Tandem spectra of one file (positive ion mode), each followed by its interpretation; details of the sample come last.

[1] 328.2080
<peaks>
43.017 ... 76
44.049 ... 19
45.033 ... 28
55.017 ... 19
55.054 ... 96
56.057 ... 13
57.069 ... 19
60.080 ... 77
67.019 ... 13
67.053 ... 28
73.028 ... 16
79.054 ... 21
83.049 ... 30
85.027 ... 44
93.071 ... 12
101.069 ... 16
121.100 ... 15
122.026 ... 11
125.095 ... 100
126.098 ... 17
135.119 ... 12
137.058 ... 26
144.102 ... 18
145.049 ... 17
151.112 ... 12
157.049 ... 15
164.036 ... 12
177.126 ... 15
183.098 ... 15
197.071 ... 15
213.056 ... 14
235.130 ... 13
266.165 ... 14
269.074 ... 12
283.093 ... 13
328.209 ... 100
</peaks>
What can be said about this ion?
[M+H]+ of CAR 10:2;O, C17H29NO5 (rule-based lipid annotation). Observed at 8.0 min. CE 20.
Peaks:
- 328.209 C17H30NO5+ (precursor)
- 235.130 C14H19O3+ (loss of C3H11NO2)
- 177.126 C12H17O+ (loss of C5H13NO4)
- 157.049 C7H9O4+ (loss of C10H21NO)
- 145.049 C6H9O4+ (loss of C11H21NO)
- 144.102 C7H14NO2+ (loss of C10H16O3)
- 137.058 C8H9O2+ (loss of C9H21NO3)
- 125.095 C8H13O+
- 121.100 C9H13+
- 85.027 C4H5O2+
- 83.049 C5H7O+
- 79.054 C6H7+
- 73.028 C3H5O2+
- 67.053 C5H7+
- 60.080 C3H10N+
- 57.069 C4H9+
- 55.054 C4H7+
- 55.017 C3H3O+
- 45.033 C2H5O+
- 44.049 C2H6N+
- 43.017 C2H3O+

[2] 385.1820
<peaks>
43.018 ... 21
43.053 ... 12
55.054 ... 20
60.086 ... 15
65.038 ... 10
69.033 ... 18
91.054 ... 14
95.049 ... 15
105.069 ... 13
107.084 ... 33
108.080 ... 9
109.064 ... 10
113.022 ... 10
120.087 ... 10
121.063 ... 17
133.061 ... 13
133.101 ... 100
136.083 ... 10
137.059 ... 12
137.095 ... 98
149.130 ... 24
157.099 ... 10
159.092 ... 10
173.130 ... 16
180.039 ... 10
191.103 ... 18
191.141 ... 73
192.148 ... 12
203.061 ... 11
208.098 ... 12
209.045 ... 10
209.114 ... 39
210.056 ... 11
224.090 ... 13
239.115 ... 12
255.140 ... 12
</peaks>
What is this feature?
Composition C19H29O8+; not identified further. Confidence 0.93. Observed at 8.0 min. CE 20.
Peaks:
- 191.141 C13H19O+ (loss of C6H10O7)
- 180.039 C9H8O4+•
- 157.099 C12H13+
- 137.095 C9H13O+
- 137.059 C8H9O2+
- 133.101 C10H13+
- 121.063 C8H9O+
- 113.022 C5H5O3+
- 109.064 C7H9O+
- 107.084 C8H11+
- 105.069 C8H9+
- 95.049 C6H7O+
- 91.054 C7H7+
- 69.033 C4H5O+
- 65.038 C5H5+
- 55.054 C4H7+
- 43.053 C3H7+
- 43.018 C2H3O+

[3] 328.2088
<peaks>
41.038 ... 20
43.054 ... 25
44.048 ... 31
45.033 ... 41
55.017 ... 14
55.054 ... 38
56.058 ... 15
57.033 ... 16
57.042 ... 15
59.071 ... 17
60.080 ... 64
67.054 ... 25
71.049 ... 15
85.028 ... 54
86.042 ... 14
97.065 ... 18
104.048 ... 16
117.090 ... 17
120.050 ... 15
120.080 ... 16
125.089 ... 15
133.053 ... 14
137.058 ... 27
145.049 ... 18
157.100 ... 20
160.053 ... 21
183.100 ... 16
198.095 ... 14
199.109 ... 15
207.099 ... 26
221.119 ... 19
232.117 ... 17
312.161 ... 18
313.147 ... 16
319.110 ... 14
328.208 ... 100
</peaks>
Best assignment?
Level 3: CAR 10:2;O | C17H29NO5 | [M+H]+. Observed at 8.0 min. CE 20.
Peaks:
- 328.208 C17H30NO5+ (precursor)
- 232.117 C10H18NO5+ (loss of C7H12)
- 199.109 C14H15O+ (loss of C3H15NO4)
- 183.100 C10H15O3+ (loss of C7H15NO2)
- 157.100 C12H13+ (loss of C5H17NO5)
- 145.049 C6H9O4+ (loss of C11H21NO)
- 137.058 C8H9O2+ (loss of C9H21NO3)
- 120.080 C8H10N+
- 117.090 C6H13O2+
- 104.048 C7H6N+
- 97.065 C6H9O+
- 85.028 C4H5O2+
- 71.049 C4H7O+
- 67.054 C5H7+
- 60.080 C3H10N+
- 57.033 C3H5O+
- 55.054 C4H7+
- 55.017 C3H3O+
- 45.033 C2H5O+
- 44.048 C2H6N+
- 43.054 C3H7+
- 41.038 C3H5+

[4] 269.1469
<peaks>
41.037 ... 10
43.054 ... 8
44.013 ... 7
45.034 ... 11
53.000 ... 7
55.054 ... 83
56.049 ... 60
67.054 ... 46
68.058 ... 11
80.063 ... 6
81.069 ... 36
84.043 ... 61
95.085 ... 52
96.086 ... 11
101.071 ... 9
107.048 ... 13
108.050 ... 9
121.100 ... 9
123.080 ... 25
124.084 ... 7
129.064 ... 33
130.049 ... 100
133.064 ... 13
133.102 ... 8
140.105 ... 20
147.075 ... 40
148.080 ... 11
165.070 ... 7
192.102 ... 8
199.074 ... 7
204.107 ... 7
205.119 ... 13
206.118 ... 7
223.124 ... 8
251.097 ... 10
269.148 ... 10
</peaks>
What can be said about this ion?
Ion C13H21N2O4+, likely [M+H]+ of C13H20N2O4; structure open. Likely class: Carboxylic acids and derivatives. Confidence 0.94. Observed at 7.9 min. CE 20.
Peaks:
- 269.148 C13H21N2O4+ (precursor)
- 147.075 C5H11N2O3+ (loss of C8H10O)
- 140.105 C8H14NO+ (loss of C5H7NO3)
- 133.064 C9H9O+ (loss of C4H12N2O3)
- 130.049 C5H8NO3+ (loss of C8H13NO)
- 129.064 C5H9N2O2+ (loss of C8H12O2)
- 123.080 C8H11O+ (loss of C5H10N2O3)
- 121.100 C9H13+ (loss of C4H8N2O4)
- 107.048 C7H7O+ (loss of C6H14N2O3)
- 101.071 C4H9N2O+ (loss of C9H12O3)
- 95.085 C7H11+ (loss of C6H10N2O4)
- 84.043 C4H6NO+ (loss of C9H15NO3)
- 81.069 C6H9+ (loss of C7H12N2O4)
- 67.054 C5H7+
- 56.049 C3H6N+
- 55.054 C4H7+
- 44.013 CH2NO+
- 43.054 C3H7+
- 41.037 C3H5+

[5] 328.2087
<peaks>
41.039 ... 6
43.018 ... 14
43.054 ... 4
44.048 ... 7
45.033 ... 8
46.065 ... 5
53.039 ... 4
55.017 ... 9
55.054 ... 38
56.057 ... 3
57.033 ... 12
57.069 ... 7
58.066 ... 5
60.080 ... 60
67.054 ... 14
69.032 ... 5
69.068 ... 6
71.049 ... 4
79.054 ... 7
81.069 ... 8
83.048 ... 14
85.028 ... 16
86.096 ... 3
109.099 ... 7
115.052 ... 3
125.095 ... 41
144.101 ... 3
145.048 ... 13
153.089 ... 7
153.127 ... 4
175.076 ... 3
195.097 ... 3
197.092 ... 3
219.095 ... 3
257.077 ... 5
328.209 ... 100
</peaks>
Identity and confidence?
Composition C17H30NO5+; not identified further. Confidence 0.99. Observed at 8.0 min. CE 20.
Peaks:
- 328.209 C17H30NO5+ (precursor)
- 153.089 C9H13O2+ (loss of C8H17NO3)
- 145.048 C6H9O4+ (loss of C11H21NO)
- 144.101 C7H14NO2+ (loss of C10H16O3)
- 125.095 C8H13O+
- 109.099 C8H13+
- 86.096 C5H12N+
- 85.028 C4H5O2+
- 83.048 C5H7O+
- 81.069 C6H9+
- 79.054 C6H7+
- 71.049 C4H7O+
- 69.032 C4H5O+
- 67.054 C5H7+
- 60.080 C3H10N+
- 58.066 C3H8N+
- 57.069 C4H9+
- 57.033 C3H5O+
- 55.054 C4H7+
- 55.017 C3H3O+
- 53.039 C4H5+
- 46.065 C2H8N+
- 45.033 C2H5O+
- 44.048 C2H6N+
- 43.054 C3H7+
- 43.018 C2H3O+
- 41.039 C3H5+

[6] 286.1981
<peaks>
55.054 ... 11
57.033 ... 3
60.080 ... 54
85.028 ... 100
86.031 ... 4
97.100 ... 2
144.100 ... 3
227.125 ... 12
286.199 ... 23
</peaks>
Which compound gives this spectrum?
Level 3: CAR 8:1 | C15H27NO4 | [M+H]+. Observed at 7.9 min. CE 20.
Peaks:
- 286.199 C15H28NO4+ (precursor)
- 85.028 C4H5O2+
- 60.080 C3H10N+
- 55.054 C4H7+

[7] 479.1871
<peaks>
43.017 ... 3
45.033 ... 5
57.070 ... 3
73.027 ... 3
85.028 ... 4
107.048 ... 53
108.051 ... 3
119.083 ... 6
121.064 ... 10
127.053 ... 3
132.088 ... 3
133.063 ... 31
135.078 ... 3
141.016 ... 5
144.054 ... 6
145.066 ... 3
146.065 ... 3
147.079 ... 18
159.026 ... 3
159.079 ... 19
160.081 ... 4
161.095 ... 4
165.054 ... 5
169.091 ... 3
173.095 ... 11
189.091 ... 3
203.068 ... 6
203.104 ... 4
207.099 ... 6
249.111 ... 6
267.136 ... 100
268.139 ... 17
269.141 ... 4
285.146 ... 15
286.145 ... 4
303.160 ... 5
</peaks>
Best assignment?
Ion C24H31O10+, likely [M+H]+ of C24H30O10; structure open. Likely class: Lignan glycosides. Confidence 0.93. Observed at 7.9 min. CE 20.
Chance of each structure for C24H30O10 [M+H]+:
- Enterodiol glucuronide, O=C(O)C1OC(Oc2cccc(CC(CO)C(CO)Cc3cccc(O)c3)c2)C(O)C(O)C1O (11%)
- something else (89%)
Peaks:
- 285.146 C18H21O3+ (loss of C6H10O7)
- 267.136 C18H19O2+
- 249.111 C14H17O4+
- 203.068 C12H11O3+
- 173.095 C12H13O+
- 165.054 C9H9O3+
- 159.079 C11H11O+
- 147.079 C10H11O+
- 141.016 C6H5O4+
- 133.063 C9H9O+
- 121.064 C8H9O+
- 107.048 C7H7O+
- 45.033 C2H5O+

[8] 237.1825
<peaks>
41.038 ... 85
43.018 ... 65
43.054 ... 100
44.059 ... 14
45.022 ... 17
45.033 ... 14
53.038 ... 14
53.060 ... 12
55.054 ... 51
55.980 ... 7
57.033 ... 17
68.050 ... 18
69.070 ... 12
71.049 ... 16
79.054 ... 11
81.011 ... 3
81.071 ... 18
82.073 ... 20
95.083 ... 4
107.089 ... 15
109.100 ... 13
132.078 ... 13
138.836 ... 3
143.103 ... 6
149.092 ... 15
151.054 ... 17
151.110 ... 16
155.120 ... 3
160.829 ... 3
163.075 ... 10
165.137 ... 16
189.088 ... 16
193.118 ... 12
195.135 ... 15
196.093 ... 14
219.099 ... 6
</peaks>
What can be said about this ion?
Composition C15H25O2+; not identified further. Confidence 0.99. Observed at 8.0 min. CE 20.
Chance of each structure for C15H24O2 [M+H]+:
- Geranyl tiglate, CC=C(C)C(=O)OCC=C(C)CCC=C(C)C (6%)
- farnesoic acid, CC(C)=CCCC(C)=CCCC(C)=CC(=O)O (5%)
- something else (89%)
Peaks:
- 151.110 C10H15O+ (loss of C5H10O)
- 109.100 C8H13+ (loss of C7H12O2)
- 79.054 C6H7+ (loss of C9H18O2)
- 71.049 C4H7O+ (loss of C11H18O)
- 69.070 C5H9+ (loss of C10H16O2)
- 57.033 C3H5O+ (loss of C12H20O)
- 55.054 C4H7+ (loss of C11H18O2)
- 53.038 C4H5+ (loss of C11H20O2)
- 45.033 C2H5O+ (loss of C13H20O)
- 43.054 C3H7+ (loss of C12H18O2)
- 43.018 C2H3O+ (loss of C13H22O)
- 41.038 C3H5+ (loss of C12H20O2)

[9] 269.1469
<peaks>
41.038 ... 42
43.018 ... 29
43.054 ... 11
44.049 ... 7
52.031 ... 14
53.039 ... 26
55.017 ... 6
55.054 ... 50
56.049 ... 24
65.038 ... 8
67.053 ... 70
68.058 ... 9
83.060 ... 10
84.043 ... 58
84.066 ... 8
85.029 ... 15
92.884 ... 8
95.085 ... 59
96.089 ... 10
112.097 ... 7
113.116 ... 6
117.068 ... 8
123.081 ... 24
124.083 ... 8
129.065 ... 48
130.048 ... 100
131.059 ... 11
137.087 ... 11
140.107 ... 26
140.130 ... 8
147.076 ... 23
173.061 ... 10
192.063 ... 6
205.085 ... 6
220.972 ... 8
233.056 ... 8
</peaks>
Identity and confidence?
Ion C13H21N2O4+, likely [M+H]+ of C13H20N2O4; structure open. Likely class: Carboxylic acids and derivatives. Confidence 0.95. Observed at 8.0 min. CE 20.
Peaks:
- 205.085 C12H13O3+ (loss of CH8N2O)
- 192.063 C10H10NO3+ (loss of C3H11NO)
- 147.076 C5H11N2O3+ (loss of C8H10O)
- 140.107 C8H14NO+ (loss of C5H7NO3)
- 131.059 C8H7N2+ (loss of C5H14O4)
- 130.048 C5H8NO3+ (loss of C8H13NO)
- 129.065 C5H9N2O2+ (loss of C8H12O2)
- 117.068 C9H9+ (loss of C4H12N2O4)
- 95.085 C7H11+ (loss of C6H10N2O4)
- 84.043 C4H6NO+ (loss of C9H15NO3)
- 83.060 C4H7N2+ (loss of C9H14O4)
- 67.053 C5H7+
- 65.038 C5H5+
- 56.049 C3H6N+
- 55.054 C4H7+
- 55.017 C3H3O+
- 53.039 C4H5+
- 44.049 C2H6N+
- 43.054 C3H7+
- 43.018 C2H3O+
- 41.038 C3H5+

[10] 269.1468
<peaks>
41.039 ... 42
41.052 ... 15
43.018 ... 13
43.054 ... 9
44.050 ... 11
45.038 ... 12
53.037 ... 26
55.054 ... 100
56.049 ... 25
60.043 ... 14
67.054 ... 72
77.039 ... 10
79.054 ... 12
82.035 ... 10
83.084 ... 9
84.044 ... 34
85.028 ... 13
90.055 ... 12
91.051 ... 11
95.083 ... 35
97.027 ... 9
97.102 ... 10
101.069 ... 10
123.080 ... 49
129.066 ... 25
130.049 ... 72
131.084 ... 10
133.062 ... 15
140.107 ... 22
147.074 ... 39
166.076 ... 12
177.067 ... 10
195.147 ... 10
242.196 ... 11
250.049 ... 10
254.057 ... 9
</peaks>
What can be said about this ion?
Ion C13H21N2O4+, likely [M+H]+ of C13H20N2O4; structure open. Likely class: Carboxylic acids and derivatives. Confidence 0.93. Observed at 8.0 min. CE 20.
Peaks:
- 140.107 C8H14NO+ (loss of C5H7NO3)
- 131.084 C10H11+ (loss of C3H10N2O4)
- 130.049 C5H8NO3+ (loss of C8H13NO)
- 129.066 C5H9N2O2+ (loss of C8H12O2)
- 123.080 C8H11O+ (loss of C5H10N2O3)
- 101.069 C4H9N2O+ (loss of C9H12O3)
- 90.055 C3H8NO2+ (loss of C10H13NO2)
- 85.028 C4H5O2+ (loss of C9H16N2O2)
- 84.044 C4H6NO+ (loss of C9H15NO3)
- 83.084 C6H11+ (loss of C7H10N2O4)
- 79.054 C6H7+ (loss of C7H14N2O4)
- 67.054 C5H7+
- 60.043 C2H6NO+
- 56.049 C3H6N+
- 55.054 C4H7+
- 53.037 C4H5+
- 44.050 C2H6N+
- 43.054 C3H7+
- 43.018 C2H3O+
- 41.039 C3H5+

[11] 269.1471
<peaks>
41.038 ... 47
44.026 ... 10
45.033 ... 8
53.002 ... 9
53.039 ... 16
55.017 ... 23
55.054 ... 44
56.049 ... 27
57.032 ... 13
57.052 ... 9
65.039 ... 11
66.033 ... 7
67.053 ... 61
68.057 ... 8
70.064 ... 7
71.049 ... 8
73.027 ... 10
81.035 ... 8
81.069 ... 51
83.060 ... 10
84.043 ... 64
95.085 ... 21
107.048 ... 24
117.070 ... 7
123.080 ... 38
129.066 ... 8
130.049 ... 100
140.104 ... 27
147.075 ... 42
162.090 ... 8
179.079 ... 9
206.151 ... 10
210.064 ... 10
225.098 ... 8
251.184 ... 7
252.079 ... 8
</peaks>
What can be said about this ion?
Ion C13H21N2O4+, likely [M+H]+ of C13H20N2O4; structure open. Likely class: Carboxylic acids and derivatives. Confidence 0.94. Observed at 7.9 min. CE 20.
Peaks:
- 162.090 C10H12NO+ (loss of C3H9NO3)
- 147.075 C5H11N2O3+ (loss of C8H10O)
- 130.049 C5H8NO3+ (loss of C8H13NO)
- 129.066 C5H9N2O2+ (loss of C8H12O2)
- 123.080 C8H11O+ (loss of C5H10N2O3)
- 117.070 C9H9+ (loss of C4H12N2O4)
- 107.048 C7H7O+ (loss of C6H14N2O3)
- 95.085 C7H11+ (loss of C6H10N2O4)
- 84.043 C4H6NO+ (loss of C9H15NO3)
- 83.060 C4H7N2+ (loss of C9H14O4)
- 81.069 C6H9+ (loss of C7H12N2O4)
- 73.027 C3H5O2+ (loss of C10H16N2O2)
- 71.049 C4H7O+ (loss of C9H14N2O3)
- 70.064 C4H8N+ (loss of C9H13NO4)
- 66.033 C4H4N+
- 65.039 C5H5+
- 56.049 C3H6N+
- 55.054 C4H7+
- 55.017 C3H3O+
- 53.039 C4H5+
- 53.002 C3HO+
- 45.033 C2H5O+
- 41.038 C3H5+

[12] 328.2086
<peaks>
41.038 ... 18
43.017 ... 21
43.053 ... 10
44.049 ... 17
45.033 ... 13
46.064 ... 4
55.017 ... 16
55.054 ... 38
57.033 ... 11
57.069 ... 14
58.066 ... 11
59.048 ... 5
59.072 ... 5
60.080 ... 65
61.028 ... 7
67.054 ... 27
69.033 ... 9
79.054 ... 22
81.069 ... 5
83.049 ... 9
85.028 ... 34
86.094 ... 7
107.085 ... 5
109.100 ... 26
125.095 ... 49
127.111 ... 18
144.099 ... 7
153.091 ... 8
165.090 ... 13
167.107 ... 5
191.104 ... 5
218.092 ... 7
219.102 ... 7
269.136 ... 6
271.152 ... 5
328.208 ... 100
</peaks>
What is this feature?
CAR 10:2;O, C17H29NO5, [M+H]+; acylcarnitine by its class-specific fragments. Observed at 8.0 min. CE 20.
Peaks:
- 328.208 C17H30NO5+ (precursor)
- 271.152 C14H23O5+ (loss of C3H7N)
- 269.136 C14H21O5+ (loss of C3H9N)
- 165.090 C10H13O2+ (loss of C7H17NO3)
- 127.111 C8H15O+
- 125.095 C8H13O+
- 109.100 C8H13+
- 107.085 C8H11+
- 85.028 C4H5O2+
- 83.049 C5H7O+
- 81.069 C6H9+
- 79.054 C6H7+
- 69.033 C4H5O+
- 67.054 C5H7+
- 61.028 C2H5O2+
- 60.080 C3H10N+
- 59.048 C3H7O+
- 58.066 C3H8N+
- 57.069 C4H9+
- 57.033 C3H5O+
- 55.054 C4H7+
- 55.017 C3H3O+
- 46.064 C2H8N+
- 45.033 C2H5O+
- 44.049 C2H6N+
- 43.053 C3H7+
- 43.017 C2H3O+
- 41.038 C3H5+

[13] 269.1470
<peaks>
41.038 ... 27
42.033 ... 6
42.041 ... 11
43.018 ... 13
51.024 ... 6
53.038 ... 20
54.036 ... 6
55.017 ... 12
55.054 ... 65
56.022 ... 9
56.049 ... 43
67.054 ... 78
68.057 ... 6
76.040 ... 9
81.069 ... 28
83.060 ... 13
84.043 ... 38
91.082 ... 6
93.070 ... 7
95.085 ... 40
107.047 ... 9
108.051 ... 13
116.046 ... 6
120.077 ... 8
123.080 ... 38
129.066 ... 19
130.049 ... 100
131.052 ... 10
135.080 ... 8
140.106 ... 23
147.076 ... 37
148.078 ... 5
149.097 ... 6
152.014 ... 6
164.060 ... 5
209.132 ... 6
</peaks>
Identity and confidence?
Ion C13H21N2O4+, likely [M+H]+ of C13H20N2O4; structure open. Likely class: Carboxylic acids and derivatives. Confidence 0.96. Observed at 8.0 min. CE 20.
Peaks:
- 147.076 C5H11N2O3+ (loss of C8H10O)
- 140.106 C8H14NO+ (loss of C5H7NO3)
- 135.080 C9H11O+ (loss of C4H10N2O3)
- 130.049 C5H8NO3+ (loss of C8H13NO)
- 129.066 C5H9N2O2+ (loss of C8H12O2)
- 123.080 C8H11O+ (loss of C5H10N2O3)
- 95.085 C7H11+ (loss of C6H10N2O4)
- 93.070 C7H9+ (loss of C6H12N2O4)
- 84.043 C4H6NO+ (loss of C9H15NO3)
- 83.060 C4H7N2+ (loss of C9H14O4)
- 81.069 C6H9+ (loss of C7H12N2O4)
- 67.054 C5H7+
- 56.049 C3H6N+
- 55.054 C4H7+
- 55.017 C3H3O+
- 53.038 C4H5+
- 43.018 C2H3O+
- 42.033 C2H4N+
- 41.038 C3H5+

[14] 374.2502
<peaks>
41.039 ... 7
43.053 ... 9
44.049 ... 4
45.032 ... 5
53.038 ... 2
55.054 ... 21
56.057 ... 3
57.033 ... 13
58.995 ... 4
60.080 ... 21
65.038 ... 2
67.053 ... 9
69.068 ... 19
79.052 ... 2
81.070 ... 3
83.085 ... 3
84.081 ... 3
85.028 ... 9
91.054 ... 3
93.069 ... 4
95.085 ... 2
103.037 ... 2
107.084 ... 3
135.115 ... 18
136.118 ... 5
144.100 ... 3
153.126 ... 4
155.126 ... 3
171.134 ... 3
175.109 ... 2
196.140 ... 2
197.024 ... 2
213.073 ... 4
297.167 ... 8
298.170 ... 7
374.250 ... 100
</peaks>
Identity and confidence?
Level 3: CAR 12:1;O2 | C19H35NO6 | [M+H]+. Observed at 7.9 min. CE 20.
Peaks:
- 374.250 C19H36NO6+ (precursor)
- 297.167 C16H25O5+ (loss of C3H11NO)
- 153.126 C10H17O+
- 135.115 C10H15+
- 107.084 C8H11+
- 95.085 C7H11+
- 93.069 C7H9+
- 91.054 C7H7+
- 85.028 C4H5O2+
- 84.081 C5H10N+
- 83.085 C6H11+
- 81.070 C6H9+
- 69.068 C5H9+
- 67.053 C5H7+
- 65.038 C5H5+
- 60.080 C3H10N+
- 57.033 C3H5O+
- 55.054 C4H7+
- 53.038 C4H5+
- 45.032 C2H5O+
- 44.049 C2H6N+
- 43.053 C3H7+
- 41.039 C3H5+

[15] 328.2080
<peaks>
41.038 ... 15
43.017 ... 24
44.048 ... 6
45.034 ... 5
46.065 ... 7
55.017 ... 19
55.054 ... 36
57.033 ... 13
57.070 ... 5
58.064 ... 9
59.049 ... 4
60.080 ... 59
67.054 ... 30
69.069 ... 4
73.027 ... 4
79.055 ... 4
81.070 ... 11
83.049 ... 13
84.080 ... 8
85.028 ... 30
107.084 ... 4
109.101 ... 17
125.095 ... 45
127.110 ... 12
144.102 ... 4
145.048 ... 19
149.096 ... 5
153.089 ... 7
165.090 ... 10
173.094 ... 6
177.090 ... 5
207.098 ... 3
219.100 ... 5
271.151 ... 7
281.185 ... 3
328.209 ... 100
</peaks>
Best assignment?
CAR 10:2;O, C17H29NO5, [M+H]+; acylcarnitine by its class-specific fragments. Observed at 8.0 min. CE 20.
Peaks:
- 328.209 C17H30NO5+ (precursor)
- 177.090 C11H13O2+ (loss of C6H17NO3)
- 173.094 C12H13O+ (loss of C5H17NO4)
- 165.090 C10H13O2+ (loss of C7H17NO3)
- 153.089 C9H13O2+ (loss of C8H17NO3)
- 149.096 C10H13O+ (loss of C7H17NO4)
- 145.048 C6H9O4+ (loss of C11H21NO)
- 125.095 C8H13O+
- 109.101 C8H13+
- 107.084 C8H11+
- 85.028 C4H5O2+
- 84.080 C5H10N+
- 83.049 C5H7O+
- 81.070 C6H9+
- 73.027 C3H5O2+
- 69.069 C5H9+
- 67.054 C5H7+
- 60.080 C3H10N+
- 59.049 C3H7O+
- 58.064 C3H8N+
- 57.070 C4H9+
- 57.033 C3H5O+
- 55.054 C4H7+
- 55.017 C3H3O+
- 46.065 C2H8N+
- 45.034 C2H5O+
- 43.017 C2H3O+
- 41.038 C3H5+

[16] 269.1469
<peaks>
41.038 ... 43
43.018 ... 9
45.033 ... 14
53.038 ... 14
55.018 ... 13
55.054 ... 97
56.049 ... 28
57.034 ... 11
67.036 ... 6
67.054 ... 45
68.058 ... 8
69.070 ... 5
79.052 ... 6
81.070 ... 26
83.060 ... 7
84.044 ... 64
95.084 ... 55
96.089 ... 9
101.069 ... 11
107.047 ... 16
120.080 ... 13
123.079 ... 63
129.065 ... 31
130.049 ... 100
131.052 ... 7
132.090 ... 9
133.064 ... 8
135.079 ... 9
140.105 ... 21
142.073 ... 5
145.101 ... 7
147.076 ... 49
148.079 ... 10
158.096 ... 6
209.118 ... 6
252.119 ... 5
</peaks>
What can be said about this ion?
Ion C13H21N2O4+, likely [M+H]+ of C13H20N2O4; structure open. Likely class: Carboxylic acids and derivatives. Confidence 0.97. Observed at 8.0 min. CE 20.
Peaks:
- 158.096 C11H12N+ (loss of C2H9NO4)
- 147.076 C5H11N2O3+ (loss of C8H10O)
- 145.101 C11H13+ (loss of C2H8N2O4)
- 140.105 C8H14NO+ (loss of C5H7NO3)
- 135.079 C9H11O+ (loss of C4H10N2O3)
- 133.064 C9H9O+ (loss of C4H12N2O3)
- 130.049 C5H8NO3+ (loss of C8H13NO)
- 129.065 C5H9N2O2+ (loss of C8H12O2)
- 123.079 C8H11O+ (loss of C5H10N2O3)
- 120.080 C8H10N+ (loss of C5H11NO4)
- 107.047 C7H7O+ (loss of C6H14N2O3)
- 101.069 C4H9N2O+ (loss of C9H12O3)
- 84.044 C4H6NO+ (loss of C9H15NO3)
- 83.060 C4H7N2+ (loss of C9H14O4)
- 81.070 C6H9+ (loss of C7H12N2O4)
- 69.070 C5H9+
- 67.054 C5H7+
- 57.034 C3H5O+
- 56.049 C3H6N+
- 55.054 C4H7+
- 55.018 C3H3O+
- 53.038 C4H5+
- 45.033 C2H5O+
- 43.018 C2H3O+
- 41.038 C3H5+

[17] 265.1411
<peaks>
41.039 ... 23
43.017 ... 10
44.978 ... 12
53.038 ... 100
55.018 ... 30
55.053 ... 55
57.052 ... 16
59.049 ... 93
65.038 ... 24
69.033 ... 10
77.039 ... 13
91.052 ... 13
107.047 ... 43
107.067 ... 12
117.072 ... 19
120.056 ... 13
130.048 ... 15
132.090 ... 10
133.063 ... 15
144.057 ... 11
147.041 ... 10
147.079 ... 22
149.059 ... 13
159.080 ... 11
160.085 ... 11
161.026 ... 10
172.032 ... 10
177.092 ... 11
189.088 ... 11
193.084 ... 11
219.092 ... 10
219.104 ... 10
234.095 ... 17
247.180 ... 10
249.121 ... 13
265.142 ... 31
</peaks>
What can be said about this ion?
Composition C15H21O4+; not identified further. Confidence 0.98. Observed at 8.0 min. CE 20.
Peaks:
- 265.142 C15H21O4+ (precursor)
- 193.084 C11H13O3+ (loss of C4H8O)
- 159.080 C11H11O+ (loss of C4H10O3)
- 149.059 C9H9O2+ (loss of C6H12O2)
- 147.079 C10H11O+ (loss of C5H10O3)
- 144.057 C10H8O+•
- 133.063 C9H9O+ (loss of C6H12O3)
- 120.056 C8H8O+•
- 77.039 C6H5+ (loss of C9H16O4)
- 69.033 C4H5O+ (loss of C11H16O3)
- 65.038 C5H5+
- 59.049 C3H7O+
- 55.053 C4H7+
- 55.018 C3H3O+
- 53.038 C4H5+
- 43.017 C2H3O+
- 41.039 C3H5+

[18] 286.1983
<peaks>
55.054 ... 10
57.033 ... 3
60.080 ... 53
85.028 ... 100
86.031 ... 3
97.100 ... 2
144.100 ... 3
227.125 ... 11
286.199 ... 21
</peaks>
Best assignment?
[M+H]+ of CAR 8:1, C15H27NO4 (rule-based lipid annotation). Observed at 7.9 min. CE 20.
Peaks:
- 286.199 C15H28NO4+ (precursor)
- 227.125 C12H19O4+ (loss of C3H9N)
- 85.028 C4H5O2+
- 60.080 C3H10N+
- 55.054 C4H7+

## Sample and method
Organism: Homo sapiens
Instrument: Bruker TIMS tof MS
Run details: extract: FASP residue (concentrate); material: urine; chromatography: Reversed phase; Bruker Intensity Solo 1.8 C18-2 (2.1 × 100 mm 1.8 μm 90 Å)
Project: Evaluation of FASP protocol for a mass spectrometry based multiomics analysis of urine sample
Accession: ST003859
